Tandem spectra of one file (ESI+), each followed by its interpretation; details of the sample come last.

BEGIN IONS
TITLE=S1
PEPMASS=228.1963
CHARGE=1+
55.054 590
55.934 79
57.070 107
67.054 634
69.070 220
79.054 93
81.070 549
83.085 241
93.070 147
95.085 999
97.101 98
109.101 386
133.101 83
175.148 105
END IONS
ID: Composition C13H26NO2+; not identified further. Estimated probability 1.00. Retention time: 7.8 min.
Peak assignments: 55.054 C4H7+; 57.070 C4H9+; 67.054 C5H7+; 69.070 C5H9+; 79.054 C6H7+; 81.070 C6H9+; 83.085 C6H11+; 93.070 C7H9+; 95.085 C7H11+; 97.101 C7H13+; 109.101 C8H13+; 133.101 C10H13+ (C3H13NO2 lost); 175.148 C13H19+ (2 H2O + NH3 lost)

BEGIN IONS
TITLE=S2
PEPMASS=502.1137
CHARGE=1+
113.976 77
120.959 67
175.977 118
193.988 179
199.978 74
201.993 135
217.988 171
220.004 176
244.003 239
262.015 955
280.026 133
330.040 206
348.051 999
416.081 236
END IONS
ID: Unknown. Retention time: 6.9 min.

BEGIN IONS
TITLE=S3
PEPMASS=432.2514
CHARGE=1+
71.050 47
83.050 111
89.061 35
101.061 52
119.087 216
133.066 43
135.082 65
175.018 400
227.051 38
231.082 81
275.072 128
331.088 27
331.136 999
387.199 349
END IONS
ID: Not annotated. Retention time: 9.2 min.

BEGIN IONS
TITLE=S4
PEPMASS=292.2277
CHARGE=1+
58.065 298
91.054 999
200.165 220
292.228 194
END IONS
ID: C18H30NO2+; most likely C18H30NO2 as [M]+. No structure assigned. Class: Benzene and substituted derivatives. Estimated probability 0.92. Retention time: 5.2 min.
Peak assignments: 58.065 C3H8N+; 91.054 C7H7+; 200.165 C11H22NO2+ (C7H8 lost); 292.228 C18H30NO2+ (precursor)
Possible structures for C18H30NO2 [M]+ (probability): C[N+](C)(CCCCCCCCC(=O)O)Cc1ccccc1 (in silico), p=0.13; none of these, p=0.87

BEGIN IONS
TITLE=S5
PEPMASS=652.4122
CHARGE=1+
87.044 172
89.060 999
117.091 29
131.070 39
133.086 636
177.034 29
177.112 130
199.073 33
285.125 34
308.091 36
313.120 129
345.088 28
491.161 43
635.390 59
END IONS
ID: Formula C28H58O15, ion [M+NH4]+. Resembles HO-PEG14-OH (OCCOCCOCCOCCOCCOCCOCCOCCOCCOCCOCCOCCOCCOCCO) but not peak for peak; possibly an isomer. Retention time: 4.4 min.
Peak assignments: 87.044 C4H7O2+; 89.060 C4H9O2+; 117.091 C6H13O2+; 131.070 C6H11O3+; 133.086 C6H13O3+; 177.112 C8H17O4+

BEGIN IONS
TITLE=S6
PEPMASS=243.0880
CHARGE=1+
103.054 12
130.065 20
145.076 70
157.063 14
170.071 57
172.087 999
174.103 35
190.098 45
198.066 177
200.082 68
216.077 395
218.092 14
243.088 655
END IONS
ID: Putatively lumichrome (C12H10N4O2, [M+H]+): Cc1cc2nc3nc(O)nc(O)c3nc2cc1C. (Organoheterocyclic compounds > Pteridines and derivatives). Retention time: 4.9 min.
Peak assignments: 103.054 C8H7+; 130.065 C9H8N+; 145.076 C9H9N2+ (C3H2N2O2 lost); 170.071 C10H8N3+ (C2H3NO2 lost); 172.087 C10H10N3+ (C2HNO2 lost); 198.066 C11H8N3O+ (CH3NO lost); 200.082 C11H10N3O+ (HNCO lost); 216.077 C11H10N3O2+ (HCN lost); 243.088 C12H11N4O2+ (precursor)

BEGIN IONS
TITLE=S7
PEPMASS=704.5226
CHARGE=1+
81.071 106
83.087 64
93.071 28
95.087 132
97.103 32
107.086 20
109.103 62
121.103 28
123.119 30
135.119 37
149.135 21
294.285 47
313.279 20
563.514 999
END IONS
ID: Composition C38H75NO8P+; not identified further. Class: Glycerophospholipids. Estimated probability 0.91. Retention time: 5.7 min.
Peak assignments: 563.514 C33H72O4P+

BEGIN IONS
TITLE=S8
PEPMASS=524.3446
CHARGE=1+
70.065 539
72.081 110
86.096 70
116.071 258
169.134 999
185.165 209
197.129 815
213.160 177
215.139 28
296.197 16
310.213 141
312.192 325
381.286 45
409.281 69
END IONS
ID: C26H46N5O6+; most likely C26H45N5O6 as [M+H]+. No structure assigned. Class: Polypeptides. Estimated probability 1.00. Retention time: 4.4 min.
Peak assignments: 70.065 C4H8N+; 72.081 C4H10N+; 86.096 C5H12N+; 116.071 C5H10NO2+; 169.134 C9H17N2O+; 185.165 C10H21N2O+; 197.129 C10H17N2O2+; 213.160 C11H21N2O2+; 310.213 C16H28N3O3+; 312.192 C15H26N3O4+; 381.286 C20H37N4O3+; 409.281 C21H37N4O4+
Possible structures for C26H45N5O6 [M+H]+ (probability): CC(C)CC(NC(=O)C(N)C(C)C)C(=O)N1CCCC1C(=O)NC(C(=O)N1CCCC1C(=O)O)C(C)C, p=0.57; CCC(C)C(NC(=O)C(N)C(C)C)C(=O)N1CCCC1C(=O)NC(C(=O)N1CCCC1C(=O)O)C(C)C (in silico), p=0.03; none of these, p=0.40

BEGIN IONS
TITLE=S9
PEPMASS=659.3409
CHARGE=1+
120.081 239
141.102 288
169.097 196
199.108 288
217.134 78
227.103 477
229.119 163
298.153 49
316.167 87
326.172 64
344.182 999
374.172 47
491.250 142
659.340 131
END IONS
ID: C32H47N6O9+; most likely C32H46N6O9 as [M+H]+. No structure assigned. Class: Carboxylic acids and derivatives. Estimated probability 0.98. Retention time: 4.5 min.
Peak assignments: 120.081 C8H10N+; 141.102 C7H13N2O+; 169.097 C8H13N2O2+; 199.108 C9H15N2O3+; 217.134 C13H17N2O+; 326.172 C15H24N3O5+; 344.182 C15H26N3O6+; 491.250 C24H35N4O7+; 659.340 C32H47N6O9+ (precursor)
Possible structures for C32H46N6O9 [M+H]+ (probability): CC(N)C(=O)N1CCCC1C(=O)NC(Cc1ccccc1)C(=O)N1CCCC1C(=O)NC(CCC(=O)O)C(=O)NC(C(=O)O)C(C)C (in silico), p=0.23; none of these, p=0.77

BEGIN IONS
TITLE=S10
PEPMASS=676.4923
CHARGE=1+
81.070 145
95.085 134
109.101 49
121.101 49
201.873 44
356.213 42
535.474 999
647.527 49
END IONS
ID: Lipid: PE 31:1 (C36H70NO8P, [M+H]+). Retention time: 5.2 min.
Peak assignments: 81.070 C6H9+; 95.085 C7H11+; 109.101 C8H13+; 121.101 C9H13+; 535.474 C34H63O4+

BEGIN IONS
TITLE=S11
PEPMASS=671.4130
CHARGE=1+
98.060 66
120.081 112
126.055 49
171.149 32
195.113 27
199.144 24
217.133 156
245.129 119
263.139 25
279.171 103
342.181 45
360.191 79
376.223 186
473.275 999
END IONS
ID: C35H55N6O7+; most likely C35H54N6O7 as [M+H]+. No structure assigned. Class: Polypeptides. Estimated probability 1.00. Retention time: 5.6 min.
Peak assignments: 98.060 C5H8NO+; 120.081 C8H10N+; 126.055 C6H8NO2+; 217.133 C13H17N2O+; 245.129 C14H17N2O2+; 279.171 C15H23N2O3+; 342.181 C19H24N3O3+; 360.191 C19H26N3O4+; 376.223 C20H30N3O4+; 473.275 C25H37N4O5+
Possible structures for C35H54N6O7 [M+H]+ (probability): CC(C)CC(NC(=O)C(Cc1ccccc1)NC(=O)C1CCCN1C(=O)C1CCCN1C(=O)C(NC(=O)C(N)C(C)C)C(C)C)C(=O)O, p=0.47; CCC(C)C(NC(=O)C(Cc1ccccc1)NC(=O)C1CCCN1C(=O)C1CCCN1C(=O)C(NC(=O)C(N)C(C)C)C(C)C)C(=O)O (in silico), p=0.03; none of these, p=0.50

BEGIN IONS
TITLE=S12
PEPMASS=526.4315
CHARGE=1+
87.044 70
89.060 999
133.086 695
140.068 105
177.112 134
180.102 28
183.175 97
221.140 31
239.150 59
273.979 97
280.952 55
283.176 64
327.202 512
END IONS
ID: C27H60NO8+; most likely C27H56O8 as [M+NH4]+. No structure assigned. Class: Organooxygen compounds. Estimated probability 0.98. Retention time: 9.1 min.
Peak assignments: 87.044 C4H7O2+; 183.175 C12H23O+; 239.150 C10H23O6+; 283.176 C12H27O7+; 327.202 C14H31O8+
Possible structures for C27H56O8 [M+NH4]+ (probability): CCCCCCCCCCCCCOCCOCCOCCOCCOCCOCCOCCO, p=0.19; CCCCCCCCCCCC(C)OCCOCCOCCOCCOCCOCCOCCO (in silico), p=0.10; none of these, p=0.71

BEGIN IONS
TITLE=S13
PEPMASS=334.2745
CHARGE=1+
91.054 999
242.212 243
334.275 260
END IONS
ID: C21H36NO2+; most likely C21H36NO2 as [M]+. No structure assigned. Estimated probability 0.94. Retention time: 6.9 min.
Peak assignments: 91.054 C7H7+; 242.212 C14H28NO2+ (C7H8 lost); 334.275 C21H36NO2+ (precursor)
Possible structures for C21H36NO2 [M]+ (probability): C[N+](C)(CCCCCCCCCCCC(=O)O)Cc1ccccc1 (in silico), p=0.23; none of these, p=0.77

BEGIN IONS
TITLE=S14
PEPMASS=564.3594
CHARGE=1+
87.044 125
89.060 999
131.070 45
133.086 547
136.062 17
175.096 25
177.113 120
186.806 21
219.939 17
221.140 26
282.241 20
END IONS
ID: Level 3: C24H50O13 | [M+NH4]+ | dodecaethylene glycol or isomer | OCCOCCOCCOCCOCCOCCOCCOCCOCCOCCOCCOCCO. Retention time: 4.1 min.
Peak assignments: 87.044 C4H7O2+; 89.060 C4H9O2+; 131.070 C6H11O3+; 133.086 C6H13O3+; 175.096 C8H15O4+; 177.113 C8H17O4+

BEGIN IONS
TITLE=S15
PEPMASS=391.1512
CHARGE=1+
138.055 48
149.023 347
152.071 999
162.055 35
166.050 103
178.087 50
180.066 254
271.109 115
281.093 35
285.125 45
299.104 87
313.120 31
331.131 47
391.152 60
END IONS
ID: Not annotated. Retention time: 4.4 min.

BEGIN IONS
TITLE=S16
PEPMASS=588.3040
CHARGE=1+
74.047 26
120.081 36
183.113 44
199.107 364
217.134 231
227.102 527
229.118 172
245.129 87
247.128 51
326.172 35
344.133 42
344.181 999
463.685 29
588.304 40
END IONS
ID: C29H42N5O8+; most likely C29H41N5O8 as [M+H]+. No structure assigned. Class: Polypeptides. Estimated probability 0.98. Retention time: 4.4 min.
Peak assignments: 183.113 C9H15N2O2+; 199.107 C9H15N2O3+; 217.134 C13H17N2O+; 227.102 C10H15N2O4+; 229.118 C10H17N2O4+; 245.129 C14H17N2O2+; 247.128 C10H19N2O5+; 344.133 C15H22NO8+; 344.181 C15H26N3O6+; 588.304 C29H42N5O8+ (precursor)
Possible structures for C29H41N5O8 [M+H]+ (probability): CC(C)C(NC(=O)C(CCC(=O)O)NC(=O)C1CCCN1C(=O)C(Cc1ccccc1)NC(=O)C1CCCN1)C(=O)O (in silico), p=0.18; CC(C)C(NC(=O)C(CCC(=O)O)NC(=O)C1CCCN1C(=O)C1CCCN1C(=O)C(N)Cc1ccccc1)C(=O)O (in silico), p=0.03; none of these, p=0.79

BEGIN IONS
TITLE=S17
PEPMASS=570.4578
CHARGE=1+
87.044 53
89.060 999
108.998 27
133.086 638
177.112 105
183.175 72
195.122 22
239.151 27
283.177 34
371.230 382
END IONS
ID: C29H64NO9+; most likely C29H60O9 as [M+NH4]+. No structure assigned. Class: Organooxygen compounds. Estimated probability 0.95. Retention time: 9.1 min.
Peak assignments: 87.044 C4H7O2+; 89.060 C4H9O2+; 133.086 C6H13O3+; 177.112 C8H17O4+; 183.175 C12H23O+
Possible structures for C29H60O9 [M+NH4]+ (probability): CCCCCCCCCCCC(C)OCCOCCOCCOCCOCCOCCOCCOCCO, p=0.26; CCCCCCCCCCCCCOCCOCCOCCOCCOCCOCCOCCOCCO, p=0.14; CCCCCCCCCCC(CC)OCCOCCOCCOCCOCCOCCOCCOCCO (in silico), p=0.04; CCCCCCC(CCCCCC)OCCOCCOCCOCCOCCOCCOCCOCCO (in silico), p=0.03; none of these, p=0.53

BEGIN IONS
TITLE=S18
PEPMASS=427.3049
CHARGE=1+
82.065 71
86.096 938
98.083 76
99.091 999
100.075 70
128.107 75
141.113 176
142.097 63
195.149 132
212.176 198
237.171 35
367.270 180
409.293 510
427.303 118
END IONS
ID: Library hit: leupeptin; C20H38N6O4; [M+H]+; CC(=O)NC(CC(C)C)C(=O)NC(CC(C)C)C(=O)NC(C=O)CCCN=C(N)N. Isomers are not excluded. Retention time: 4.9 min.
Peak assignments: 82.065 C5H8N+; 86.096 C5H12N+; 99.091 C5H11N2+; 100.075 C5H10NO+; 128.107 C7H14NO+; 141.113 C6H13N4+; 142.097 C6H12N3O+; 195.149 C11H19N2O+; 212.176 C11H22N3O+; 237.171 C12H21N4O+; 367.270 C19H35N4O3+ (CH4N2O lost); 409.293 C20H37N6O3+ (H2O lost); 427.303 C20H39N6O4+ (precursor)

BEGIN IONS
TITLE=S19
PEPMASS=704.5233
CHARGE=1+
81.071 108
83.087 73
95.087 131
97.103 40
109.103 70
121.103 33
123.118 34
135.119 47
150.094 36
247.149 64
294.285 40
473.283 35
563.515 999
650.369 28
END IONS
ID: Composition C38H75NO8P+; not identified further. Class: Glycerophospholipids. Estimated probability 0.91. Retention time: 5.3 min.
Peak assignments: 247.149 C19H19+; 563.515 C33H72O4P+

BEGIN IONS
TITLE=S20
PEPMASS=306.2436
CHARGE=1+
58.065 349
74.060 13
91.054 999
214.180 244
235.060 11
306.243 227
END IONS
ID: Composition C19H32NO2+; not identified further. Class: Benzene and substituted derivatives. Estimated probability 1.00. Retention time: 5.8 min.
Peak assignments: 58.065 C3H8N+; 91.054 C7H7+; 214.180 C12H24NO2+ (C7H8 lost); 306.243 C19H32NO2+ (precursor)

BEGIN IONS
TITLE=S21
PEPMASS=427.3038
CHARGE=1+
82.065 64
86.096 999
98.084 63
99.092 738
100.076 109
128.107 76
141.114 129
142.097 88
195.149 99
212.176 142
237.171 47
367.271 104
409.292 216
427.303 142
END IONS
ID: Level 2: leupeptin | C20H38N6O4 | [M+H]+ | CC(=O)NC(CC(C)C)C(=O)NC(CC(C)C)C(=O)NC(C=O)CCCN=C(N)N Regioisomers cannot be ruled out by MS2. (Organic acids and derivatives / Carboxylic acids and derivatives). Retention time: 4.1 min.
Peak assignments: 82.065 C5H8N+; 86.096 C5H12N+; 99.092 C5H11N2+; 100.076 C5H10NO+; 128.107 C7H14NO+; 141.114 C6H13N4+; 142.097 C6H12N3O+; 195.149 C11H19N2O+; 212.176 C11H22N3O+; 237.171 C12H21N4O+; 367.271 C19H35N4O3+ (CH4N2O lost); 409.292 C20H37N6O3+ (H2O lost); 427.303 C20H39N6O4+ (precursor)

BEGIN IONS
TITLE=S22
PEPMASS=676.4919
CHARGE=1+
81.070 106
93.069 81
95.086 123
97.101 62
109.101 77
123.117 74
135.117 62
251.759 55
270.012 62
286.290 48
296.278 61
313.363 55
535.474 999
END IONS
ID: phosphatidylethanolamine; PE 31:1; C36H70NO8P; [M+H]+. Retention time: 5.6 min.
Peak assignments: 81.070 C6H9+; 93.069 C7H9+; 95.086 C7H11+; 97.101 C7H13+; 109.101 C8H13+; 123.117 C9H15+; 135.117 C10H15+; 535.474 C34H63O4+

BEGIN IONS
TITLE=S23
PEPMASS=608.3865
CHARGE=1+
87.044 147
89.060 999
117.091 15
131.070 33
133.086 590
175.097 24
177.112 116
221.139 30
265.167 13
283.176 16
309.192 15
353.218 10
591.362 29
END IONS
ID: Formula C26H54O14, ion [M+NH4]+. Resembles HO-PEG13-OH (OCCOCCOCCOCCOCCOCCOCCOCCOCCOCCOCCOCCOCCO) but not peak for peak; possibly an isomer. Retention time: 4.3 min.
Peak assignments: 87.044 C4H7O2+; 89.060 C4H9O2+; 117.091 C6H13O2+; 133.086 C6H13O3+; 177.112 C8H17O4+; 221.139 C10H21O5+

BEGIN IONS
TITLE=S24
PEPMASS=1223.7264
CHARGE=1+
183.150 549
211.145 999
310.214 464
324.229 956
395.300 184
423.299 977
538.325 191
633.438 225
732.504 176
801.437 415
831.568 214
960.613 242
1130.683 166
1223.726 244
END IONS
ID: Not annotated. Retention time: 6.1 min.

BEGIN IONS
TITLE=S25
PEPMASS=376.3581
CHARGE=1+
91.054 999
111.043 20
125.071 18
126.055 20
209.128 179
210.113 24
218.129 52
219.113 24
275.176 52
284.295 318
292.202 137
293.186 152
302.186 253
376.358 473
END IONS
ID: Composition C25H46NO+; not identified further. Estimated probability 1.00. Retention time: 8.9 min.
Peak assignments: 91.054 C7H7+; 284.295 C18H38NO+ (C7H8 lost); 376.358 C25H46NO+ (precursor)
Possible structures for C25H46NO [M]+ (probability): benzyl-(2-hydroxyhexadecyl)-dimethylazanium, CCCCCCCCCCCCCCC(O)C[N+](C)(C)Cc1ccccc1, p=0.12; C[N+](C)(CCCCCCCCCCCCCCCCO)Cc1ccccc1 (in silico), p=0.09; none of these, p=0.79

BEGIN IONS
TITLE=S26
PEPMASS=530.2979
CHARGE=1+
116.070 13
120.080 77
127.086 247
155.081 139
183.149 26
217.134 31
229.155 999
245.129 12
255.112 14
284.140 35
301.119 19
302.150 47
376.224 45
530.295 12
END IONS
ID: C27H40N5O6+; most likely C27H39N5O6 as [M+H]+. No structure assigned. Estimated probability 0.97. Retention time: 5.0 min.
Peak assignments: 120.080 C8H10N+; 127.086 C6H11N2O+; 155.081 C7H11N2O2+; 229.155 C11H21N2O3+; 302.150 C16H20N3O3+; 376.224 C20H30N3O4+; 530.295 C27H40N5O6+ (precursor)
Possible structures for C27H39N5O6 [M+H]+ (probability): CCC(C)C(NC(=O)C1CCCN1C(=O)C(Cc1ccccc1)NC(=O)C1CCCN1C(=O)CN)C(=O)O, p=0.49; CC(C)CC(NC(=O)C1CCCN1C(=O)C(Cc1ccccc1)NC(=O)C1CCCN1C(=O)CN)C(=O)O, p=0.21; none of these, p=0.30

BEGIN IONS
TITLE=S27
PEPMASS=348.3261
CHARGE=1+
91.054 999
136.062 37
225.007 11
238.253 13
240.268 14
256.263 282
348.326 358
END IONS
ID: Composition C23H42NO+; not identified further. Estimated probability 1.00. Retention time: 8.2 min.
Peak assignments: 91.054 C7H7+; 256.263 C16H34NO+ (C7H8 lost); 348.326 C23H42NO+ (precursor)

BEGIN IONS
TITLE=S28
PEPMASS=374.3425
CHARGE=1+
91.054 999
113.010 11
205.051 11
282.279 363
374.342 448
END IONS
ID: Composition C25H44NO+; not identified further. Estimated probability 0.99. Retention time: 9.1 min.
Peak assignments: 91.054 C7H7+; 282.279 C18H36NO+ (C7H8 lost); 374.342 C25H44NO+ (precursor)
Possible structures (probability): n-benzyloctadecanamide, CCCCCCCCCCCCCCCCCC(=O)NCc1ccccc1 as [M+H]+, p=0.44; benzyl-hexadecanoyl-dimethylazanium, CCCCCCCCCCCCCCCC(=O)[N+](C)(C)Cc1ccccc1 as [M]+, p=0.17; none of these, p=0.39

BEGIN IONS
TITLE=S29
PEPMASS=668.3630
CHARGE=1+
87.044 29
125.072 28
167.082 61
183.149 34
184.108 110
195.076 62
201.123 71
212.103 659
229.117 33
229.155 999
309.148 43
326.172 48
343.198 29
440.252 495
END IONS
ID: C30H50N7O10+; most likely C30H49N7O10 as [M+H]+. No structure assigned. Class: Peptidomimetics. Estimated probability 0.98. Retention time: 4.2 min.
Peak assignments: 167.082 C8H11N2O2+; 184.108 C8H14N3O2+; 195.076 C9H11N2O3+; 201.123 C9H17N2O3+; 212.103 C9H14N3O3+; 229.155 C11H21N2O3+; 309.148 C20H21O3+

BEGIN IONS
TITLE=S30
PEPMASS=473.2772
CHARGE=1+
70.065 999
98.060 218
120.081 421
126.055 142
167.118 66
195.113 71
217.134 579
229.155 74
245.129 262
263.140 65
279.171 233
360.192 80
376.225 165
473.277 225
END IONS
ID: C25H37N4O5+; most likely C25H36N4O5 as [M+H]+. No structure assigned. Estimated probability 1.00. Retention time: 4.9 min.
Peak assignments: 70.065 C4H8N+; 98.060 C5H8NO+; 120.081 C8H10N+; 126.055 C6H8NO2+; 167.118 C9H15N2O+; 195.113 C10H15N2O2+; 217.134 C13H17N2O+; 229.155 C11H21N2O3+; 245.129 C14H17N2O2+; 263.140 C14H19N2O3+; 279.171 C15H23N2O3+; 360.192 C19H26N3O4+; 473.277 C25H37N4O5+ (precursor)
Possible structures for C25H36N4O5 [M+H]+ (probability): CC(C)CC(NC(=O)C(Cc1ccccc1)NC(=O)C1CCCN1C(=O)C1CCCN1)C(=O)O (in silico), p=0.16; CCC(C)C(NC(=O)C(Cc1ccccc1)NC(=O)C1CCCN1C(=O)C1CCCN1)C(=O)O (in silico), p=0.07; none of these, p=0.77

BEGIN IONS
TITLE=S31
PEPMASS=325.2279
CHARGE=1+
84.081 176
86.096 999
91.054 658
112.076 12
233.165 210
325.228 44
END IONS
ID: [M]+, C21H29N2O, CC[N+](CC)(CC(=O)Nc1c(C)cccc1C)Cc1ccccc1, Denatonium [level 2]. Belongs to Carboxylic acids and derivatives. Retention time: 6.3 min.
Peak assignments: 84.081 C5H10N+; 86.096 C5H12N+; 91.054 C7H7+ benzyl/tropylium; 112.076 C6H10NO+; 233.165 C14H21N2O+ (C7H8 lost); 325.228 C21H29N2O+ (precursor)

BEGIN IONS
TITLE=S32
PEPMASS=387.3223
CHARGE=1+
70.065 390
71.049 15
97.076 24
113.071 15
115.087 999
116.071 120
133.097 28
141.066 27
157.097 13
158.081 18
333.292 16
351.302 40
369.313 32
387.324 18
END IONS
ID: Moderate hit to 3-hydroxyhexadecanoyl ornithine, CCCCCCCCCCCCCC(O)CC(=O)NC(CCCN)C(=O)O; C21H42N2O4 as [M+H]+. The formula is firmer than the structure. Chain isomers are possible. Retention time: 8.9 min.
Peak assignments: 70.065 C4H8N+; 113.071 C5H9N2O+; 115.087 C5H11N2O+; 116.071 C5H10NO2+; 133.097 C5H13N2O2+; 351.302 C21H39N2O2+ (2 H2O lost); 387.324 C21H43N2O4+ (precursor)

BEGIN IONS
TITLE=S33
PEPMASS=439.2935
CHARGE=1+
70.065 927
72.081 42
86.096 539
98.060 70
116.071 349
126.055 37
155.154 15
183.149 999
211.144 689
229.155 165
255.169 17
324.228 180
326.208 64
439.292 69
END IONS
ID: C22H39N4O5+; most likely C22H38N4O5 as [M+H]+. No structure assigned. Class: Polypeptides. Estimated probability 0.97. Retention time: 4.5 min.
Peak assignments: 70.065 C4H8N+; 72.081 C4H10N+; 86.096 C5H12N+; 98.060 C5H8NO+; 116.071 C5H10NO2+; 183.149 C10H19N2O+; 211.144 C11H19N2O2+; 229.155 C11H21N2O3+; 324.228 C17H30N3O3+; 326.208 C16H28N3O4+; 439.292 C22H39N4O5+ (precursor)
Possible structures for C22H38N4O5 [M+H]+ (probability): CC(C)CC(N)C(=O)N1CCCC1C(=O)N1CCCC1C(=O)NC(CC(C)C)C(=O)O, p=0.04; CCC(C)C(NC(=O)C1CCCN1C(=O)C1CCCN1C(=O)C(N)CC(C)C)C(=O)O (in silico), p=0.04; CCC(C)C(N)C(=O)N1CCCC1C(=O)N1CCCC1C(=O)NC(C(=O)O)C(C)CC (in silico), p=0.03; CCC(C)C(N)C(=O)N1CCCC1C(=O)N1CCCC1C(=O)NC(CC(C)C)C(=O)O (in silico), p=0.03; none of these, p=0.86

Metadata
Species: Burkholderia
Acquired on: Orbitrap ID-X
Method: Orbitrap ID-X LC-MS/MS
Medium: M20
Extract: methanol pellet extraction
Data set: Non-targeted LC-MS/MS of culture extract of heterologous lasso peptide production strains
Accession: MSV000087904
